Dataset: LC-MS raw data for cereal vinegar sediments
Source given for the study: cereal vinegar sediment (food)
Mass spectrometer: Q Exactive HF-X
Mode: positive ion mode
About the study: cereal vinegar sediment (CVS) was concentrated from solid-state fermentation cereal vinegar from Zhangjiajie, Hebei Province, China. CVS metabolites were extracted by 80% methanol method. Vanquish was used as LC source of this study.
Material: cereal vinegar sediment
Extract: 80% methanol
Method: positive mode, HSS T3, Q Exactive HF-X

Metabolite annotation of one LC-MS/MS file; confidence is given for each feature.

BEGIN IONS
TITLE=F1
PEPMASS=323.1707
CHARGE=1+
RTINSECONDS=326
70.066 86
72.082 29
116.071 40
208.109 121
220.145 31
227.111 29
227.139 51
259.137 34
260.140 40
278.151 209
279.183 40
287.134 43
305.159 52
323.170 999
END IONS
Not annotated.

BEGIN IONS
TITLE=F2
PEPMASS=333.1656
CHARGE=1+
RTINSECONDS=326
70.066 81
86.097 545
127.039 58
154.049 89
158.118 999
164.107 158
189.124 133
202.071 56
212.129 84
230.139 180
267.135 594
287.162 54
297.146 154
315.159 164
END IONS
Composition C14H25N2O7+; not identified further. Likely class: Carboxylic acids and derivatives. Confidence 0.99.
Fragment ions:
  70.066 C4H8N+
  86.097 C5H12N+
  127.039 C6H7O3+
  158.118 C8H16NO2+
  164.107 C10H14NO+
  189.124 C8H17N2O3+
  202.071 C8H12NO5+
  212.129 C11H18NO3+
  230.139 C11H20NO4+
  267.135 C13H19N2O4+
  287.162 C13H23N2O5+
  297.146 C14H21N2O5+

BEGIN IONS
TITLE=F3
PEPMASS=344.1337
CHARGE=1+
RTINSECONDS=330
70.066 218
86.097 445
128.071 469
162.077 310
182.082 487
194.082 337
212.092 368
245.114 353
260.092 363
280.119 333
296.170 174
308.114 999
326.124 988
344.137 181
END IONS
Likely formula C15H21NO8 ([M+H]+, ion C15H22NO8+). Likely class: Carboxylic acids and derivatives. Confidence 0.97.
Ranked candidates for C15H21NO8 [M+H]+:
  N-(1-deoxy-fructopyranos-1-yl)-tyrosine betaine, O=C(O)C(Cc1ccc(O)cc1)NCC1(O)OCC(O)C(O)C1O, p=0.10
  N-Fructosyl tyrosine, O=C(O)C(Cc1ccc(O)cc1)NCC1(O)OC(CO)C(O)C1O, p=0.09
  O=CC(NC(Cc1ccc(O)cc1)C(=O)O)C(O)C(O)C(O)CO (in silico), p=0.08
  O=C(O)C(Cc1ccc(O)cc1)NCC(=O)C(O)C(O)C(O)CO, p=0.08
  O=C(O)C(Cc1ccc(O)cc1)NC1(CO)OC(CO)C(O)C1O, p=0.03
  other, p=0.62
Fragment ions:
  70.066 C4H8N+
  86.097 C5H12N+
  128.071 C6H10NO2+
  162.077 C6H12NO4+
  182.082 C9H12NO3+
  194.082 C10H12NO3+
  212.092 C10H14NO4+
  260.092 C14H14NO4+
  280.119 C14H18NO5+
  308.114 C15H18NO6+
  326.124 C15H20NO7+
  344.137 C15H22NO8+ precursor

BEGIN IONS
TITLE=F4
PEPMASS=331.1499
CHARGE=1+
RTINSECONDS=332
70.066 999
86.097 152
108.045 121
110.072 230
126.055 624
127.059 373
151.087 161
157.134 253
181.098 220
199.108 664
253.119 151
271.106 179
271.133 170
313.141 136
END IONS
Likely formula C14H22N2O7 ([M+H]+, ion C14H23N2O7+). Confidence 0.87.
Fragment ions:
  70.066 C4H8N+
  86.097 C5H12N+
  108.045 C6H6NO+
  126.055 C6H8NO2+
  151.087 C8H11N2O+
  157.134 C8H17N2O+
  181.098 C9H13N2O2+
  199.108 C9H15N2O3+
  253.119 C12H17N2O4+
  271.106 C12H17NO6+•
  313.141 C14H21N2O6+

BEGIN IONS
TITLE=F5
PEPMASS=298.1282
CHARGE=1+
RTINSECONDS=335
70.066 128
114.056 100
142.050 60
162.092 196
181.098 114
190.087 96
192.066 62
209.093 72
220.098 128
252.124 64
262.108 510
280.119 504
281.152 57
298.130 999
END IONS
Composition C14H20NO6+; not identified further. Confidence 0.97.
Fragment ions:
  70.066 C4H8N+
  114.056 C5H8NO2+
  142.050 C6H8NO3+
  162.092 C10H12NO+
  190.087 C11H12NO2+
  192.066 C10H10NO3+
  220.098 C12H14NO3+
  252.124 C13H18NO4+
  262.108 C14H16NO4+
  280.119 C14H18NO5+
  298.130 C14H20NO6+ precursor

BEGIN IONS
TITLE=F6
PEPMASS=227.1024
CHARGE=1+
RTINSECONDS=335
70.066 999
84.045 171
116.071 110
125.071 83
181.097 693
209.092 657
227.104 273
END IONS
Composition C10H15N2O4+; not identified further. Likely class: Carboxylic acids and derivatives. Confidence 1.00.
Fragment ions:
  70.066 C4H8N+
  84.045 C4H6NO+
  116.071 C5H10NO2+
  125.071 C6H9N2O+
  181.097 C9H13N2O2+
  209.092 C10H13N2O3+
  227.104 C10H15N2O4+ precursor

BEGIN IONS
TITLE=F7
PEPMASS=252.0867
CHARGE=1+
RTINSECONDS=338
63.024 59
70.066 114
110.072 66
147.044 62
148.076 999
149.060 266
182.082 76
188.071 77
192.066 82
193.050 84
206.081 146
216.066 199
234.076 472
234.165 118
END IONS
Composition C12H14NO5+; not identified further. Confidence 1.00.
Fragment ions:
  70.066 C4H8N+
  147.044 C9H7O2+
  148.076 C9H10NO+
  149.060 C9H9O2+
  182.082 C9H12NO3+
  188.071 C11H10NO2+
  192.066 C10H10NO3+
  193.050 C10H9O4+
  206.081 C11H12NO3+
  216.066 C12H10NO3+

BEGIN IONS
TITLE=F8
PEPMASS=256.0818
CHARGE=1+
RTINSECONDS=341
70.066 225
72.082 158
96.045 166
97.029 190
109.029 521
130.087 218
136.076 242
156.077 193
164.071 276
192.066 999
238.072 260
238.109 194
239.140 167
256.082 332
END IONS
Composition C11H14NO6+; not identified further. Confidence 1.00.
Fragment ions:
  70.066 C4H8N+
  72.082 C4H10N+
  96.045 C5H6NO+
  97.029 C5H5O2+
  109.029 C6H5O2+
  136.076 C8H10NO+
  164.071 C9H10NO2+
  192.066 C10H10NO3+
  238.072 C11H12NO5+
  256.082 C11H14NO6+ precursor

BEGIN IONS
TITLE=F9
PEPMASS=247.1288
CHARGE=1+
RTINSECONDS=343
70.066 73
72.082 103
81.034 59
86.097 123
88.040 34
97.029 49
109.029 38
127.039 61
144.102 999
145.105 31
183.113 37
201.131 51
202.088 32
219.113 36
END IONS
Likely formula C10H18N2O5 ([M+H]+, ion C10H19N2O5+). Likely class: Carboxylic acids and derivatives. Confidence 1.00.
Fragment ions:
  70.066 C4H8N+
  72.082 C4H10N+
  81.034 C5H5O+
  86.097 C5H12N+
  97.029 C5H5O2+
  127.039 C6H7O3+
  144.102 C7H14NO2+

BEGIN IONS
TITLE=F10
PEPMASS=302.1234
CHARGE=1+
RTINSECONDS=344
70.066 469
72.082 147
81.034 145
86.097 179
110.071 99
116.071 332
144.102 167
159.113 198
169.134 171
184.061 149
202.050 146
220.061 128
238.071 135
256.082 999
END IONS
Best ion formula, uncertain: C13H20NO7+. Confidence 0.84.
Fragment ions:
  70.066 C4H8N+
  72.082 C4H10N+
  81.034 C5H5O+
  86.097 C5H12N+
  116.071 C5H10NO2+
  144.102 C7H14NO2+
  184.061 C8H10NO4+
  202.050 C11H8NO3+
  220.061 C11H10NO4+
  238.071 C11H12NO5+
  256.082 C11H14NO6+

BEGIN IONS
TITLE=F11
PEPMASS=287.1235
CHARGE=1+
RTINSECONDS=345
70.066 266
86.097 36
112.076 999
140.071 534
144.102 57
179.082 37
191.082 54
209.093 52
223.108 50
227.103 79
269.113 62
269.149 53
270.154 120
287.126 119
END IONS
Composition C12H19N2O6+; not identified further. Likely class: Carboxylic acids and derivatives. May be an in-source fragment. Confidence 1.00.
Fragment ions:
  70.066 C4H8N+
  112.076 C6H10NO+
  140.071 C7H10NO2+
  144.102 C7H14NO2+
  191.082 C10H11N2O2+
  209.093 C10H13N2O3+
  223.108 C11H15N2O3+
  227.103 C10H15N2O4+
  287.126 C12H19N2O6+ precursor

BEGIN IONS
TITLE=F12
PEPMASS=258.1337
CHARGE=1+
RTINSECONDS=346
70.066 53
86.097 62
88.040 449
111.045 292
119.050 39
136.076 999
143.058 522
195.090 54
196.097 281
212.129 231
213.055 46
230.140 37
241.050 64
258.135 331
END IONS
Composition C12H20NO5+; not identified further. Likely class: Carboxylic acids and derivatives. Confidence 1.00.
Fragment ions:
  70.066 C4H8N+
  86.097 C5H12N+
  88.040 C3H6NO2+
  111.045 C6H7O2+
  136.076 C8H10NO+
  196.097 C10H14NO3+
  212.129 C11H18NO3+
  258.135 C12H20NO5+ precursor

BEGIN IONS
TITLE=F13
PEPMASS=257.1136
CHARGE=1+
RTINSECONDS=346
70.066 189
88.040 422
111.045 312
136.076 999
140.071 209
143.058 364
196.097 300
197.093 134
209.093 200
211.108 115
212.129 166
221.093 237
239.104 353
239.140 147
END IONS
Composition C11H17N2O5+; not identified further. Likely class: Carboxylic acids and derivatives. May be an in-source fragment. Confidence 1.00.
Fragment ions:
  70.066 C4H8N+
  88.040 C3H6NO2+
  111.045 C6H7O2+
  136.076 C8H10NO+
  140.071 C7H10NO2+
  196.097 C10H14NO3+
  197.093 C9H13N2O3+
  209.093 C10H13N2O3+
  211.108 C10H15N2O3+
  221.093 C11H13N2O3+
  239.104 C11H15N2O4+

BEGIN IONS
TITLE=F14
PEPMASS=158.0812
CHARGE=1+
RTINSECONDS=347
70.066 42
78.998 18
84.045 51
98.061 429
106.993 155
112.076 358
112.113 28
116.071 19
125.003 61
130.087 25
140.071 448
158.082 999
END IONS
Likely formula C7H11NO3 ([M+H]+, ion C7H12NO3+). Confidence 0.94.
Fragment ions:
  70.066 C4H8N+
  84.045 C4H6NO+
  98.061 C5H8NO+
  112.076 C6H10NO+
  116.071 C5H10NO2+
  130.087 C6H12NO2+
  140.071 C7H10NO2+
  158.082 C7H12NO3+ precursor

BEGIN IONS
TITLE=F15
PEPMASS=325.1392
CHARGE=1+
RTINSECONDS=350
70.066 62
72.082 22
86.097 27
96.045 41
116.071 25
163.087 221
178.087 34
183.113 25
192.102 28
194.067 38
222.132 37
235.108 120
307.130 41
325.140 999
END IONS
Best ion formula, uncertain: C15H21N2O6+. Confidence 0.72.
Fragment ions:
  70.066 C4H8N+
  72.082 C4H10N+
  86.097 C5H12N+
  96.045 C5H6NO+
  116.071 C5H10NO2+
  163.087 C9H11N2O+
  178.087 C10H12NO2+
  183.113 C9H15N2O2+
  192.102 C11H14NO2+
  194.067 C6H12NO6+
  235.108 C12H15N2O3+
  307.130 C15H19N2O5+
  325.140 C15H21N2O6+ precursor

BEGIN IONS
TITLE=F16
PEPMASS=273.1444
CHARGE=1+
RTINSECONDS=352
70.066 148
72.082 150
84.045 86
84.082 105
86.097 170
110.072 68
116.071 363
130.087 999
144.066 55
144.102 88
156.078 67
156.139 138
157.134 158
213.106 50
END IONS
Likely formula C12H20N2O5 ([M+H]+, ion C12H21N2O5+). Likely class: Carboxylic acids and derivatives. Confidence 0.97.
Fragment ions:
  70.066 C4H8N+
  72.082 C4H10N+
  84.045 C4H6NO+
  84.082 C5H10N+
  86.097 C5H12N+
  116.071 C5H10NO2+
  130.087 C6H12NO2+
  144.066 C6H10NO3+
  144.102 C7H14NO2+
  156.139 C9H18NO+
  157.134 C8H17N2O+

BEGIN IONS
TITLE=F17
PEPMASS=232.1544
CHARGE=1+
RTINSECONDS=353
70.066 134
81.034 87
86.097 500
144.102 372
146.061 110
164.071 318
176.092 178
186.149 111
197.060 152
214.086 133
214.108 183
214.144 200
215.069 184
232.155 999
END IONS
Composition C11H22NO4+; not identified further. Likely class: Carboxylic acids and derivatives. Confidence 0.98.
Fragment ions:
  70.066 C4H8N+
  81.034 C5H5O+
  86.097 C5H12N+
  144.102 C7H14NO2+
  176.092 C7H14NO4+
  186.149 C10H20NO2+
  214.144 C11H20NO3+
  232.155 C11H22NO4+ precursor

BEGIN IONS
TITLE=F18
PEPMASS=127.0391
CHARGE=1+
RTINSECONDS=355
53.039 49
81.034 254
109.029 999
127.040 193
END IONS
Composition C6H7O3+; not identified further. Confidence 1.00.
Fragment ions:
  53.039 C4H5+
  81.034 C5H5O+
  109.029 C6H5O2+
  127.040 C6H7O3+ precursor

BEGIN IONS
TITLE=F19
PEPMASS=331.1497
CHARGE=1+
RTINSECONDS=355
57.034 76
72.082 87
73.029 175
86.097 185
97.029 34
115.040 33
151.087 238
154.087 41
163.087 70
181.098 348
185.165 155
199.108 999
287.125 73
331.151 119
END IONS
Likely formula C14H22N2O7 ([M+H]+, ion C14H23N2O7+). Confidence 0.94.
Fragment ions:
  57.034 C3H5O+
  72.082 C4H10N+
  73.029 C3H5O2+
  86.097 C5H12N+
  151.087 C8H11N2O+
  154.087 C8H12NO2+
  163.087 C9H11N2O+
  181.098 C9H13N2O2+
  185.165 C10H21N2O+
  199.108 C9H15N2O3+
  287.125 C12H19N2O6+
  331.151 C14H23N2O7+ precursor

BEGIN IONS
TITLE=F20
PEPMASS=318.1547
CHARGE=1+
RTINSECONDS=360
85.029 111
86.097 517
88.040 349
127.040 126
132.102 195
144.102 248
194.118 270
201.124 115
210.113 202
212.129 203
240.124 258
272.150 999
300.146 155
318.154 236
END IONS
Composition C14H24NO7+; not identified further. Likely class: Carboxylic acids and derivatives. Confidence 0.99.
Fragment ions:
  85.029 C4H5O2+
  86.097 C5H12N+
  88.040 C3H6NO2+
  127.040 C6H7O3+
  132.102 C6H14NO2+
  144.102 C7H14NO2+
  194.118 C11H16NO2+
  210.113 C11H16NO3+
  212.129 C11H18NO3+
  240.124 C12H18NO4+
  272.150 C13H22NO5+
  300.146 C14H22NO6+
  318.154 C14H24NO7+ precursor
